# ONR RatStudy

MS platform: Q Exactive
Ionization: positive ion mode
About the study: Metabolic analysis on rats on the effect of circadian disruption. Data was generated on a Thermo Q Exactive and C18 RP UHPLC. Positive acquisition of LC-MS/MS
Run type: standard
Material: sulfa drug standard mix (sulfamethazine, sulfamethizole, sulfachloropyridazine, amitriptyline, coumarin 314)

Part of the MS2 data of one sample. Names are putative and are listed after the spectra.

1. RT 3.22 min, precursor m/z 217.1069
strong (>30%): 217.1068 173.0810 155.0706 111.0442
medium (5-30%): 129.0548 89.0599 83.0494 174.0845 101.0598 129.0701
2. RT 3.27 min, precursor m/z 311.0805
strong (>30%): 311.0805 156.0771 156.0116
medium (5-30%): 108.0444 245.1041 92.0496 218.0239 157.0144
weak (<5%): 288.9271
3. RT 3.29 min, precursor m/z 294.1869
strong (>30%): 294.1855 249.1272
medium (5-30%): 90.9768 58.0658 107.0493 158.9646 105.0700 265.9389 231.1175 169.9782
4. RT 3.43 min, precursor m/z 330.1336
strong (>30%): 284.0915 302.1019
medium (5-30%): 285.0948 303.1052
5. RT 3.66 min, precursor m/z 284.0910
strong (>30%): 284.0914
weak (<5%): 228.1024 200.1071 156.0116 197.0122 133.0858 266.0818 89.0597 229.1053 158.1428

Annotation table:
1 (217.1069): Ion formula C10H17O5+; adduct and structure open.
Annotated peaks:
83.0494 C5H7O+ loss of C5H10O4
89.0599 C4H9O2+ loss of C6H8O3
101.0598 C5H9O2+ loss of C5H8O3
111.0442 C6H7O2+ loss of C4H10O3
129.0548 C6H9O3+ loss of C4H8O2
155.0706 C8H11O3+ loss of C2H6O2
173.0810 C8H13O4+ loss of C2H4O
217.1068 precursor
2 (311.0805): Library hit: Sulfadimethoxine; C12H14N4O4S; [M+H]+; COc1cc(NS(=O)(=O)c2ccc(N)cc2)nc(OC)n1. Could also be Sulfadoxine (COc1ncnc(NS(=O)(=O)c2ccc(N)cc2)c1OC). Class: Benzenoids / Benzene and substituted derivatives.
Annotated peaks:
92.0496 C6H6N+
108.0444 C6H6NO+
156.0116 C6H6NO2S+ loss of C6H9N3O2
156.0771 C6H10N3O2+ loss of C6H5NO2S
218.0239 C6H8N3O4S+ loss of C6H7N
245.1041 C12H13N4O2+ loss of H2O2S
311.0805 precursor
3 (294.1869): C20H24NO+; most likely C20H23NO as [M+H]+. No structure assigned.
Annotated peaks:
58.0658 C3H8N+
105.0700 C8H9+ loss of C12H15NO
107.0493 C7H7O+ loss of C13H17N
231.1175 C18H15+ loss of C2H9NO
249.1272 C18H17O+ loss of C2H7N
294.1855 precursor
4 (330.1336): C18H20NO5+; most likely C18H19NO5 as [M+H]+. No structure assigned.
Annotated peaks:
284.0915 C16H14NO4+ loss of C2H6O
302.1019 C16H16NO5+ loss of C2H4
5 (284.0910): The ion is best explained as C16H14NO4+.
Annotated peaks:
200.1071 C13H14NO+ loss of C3O3
228.1024 C14H14NO2+ loss of C2O2
266.0818 C16H12NO3+ loss of H2O
284.0914 precursor
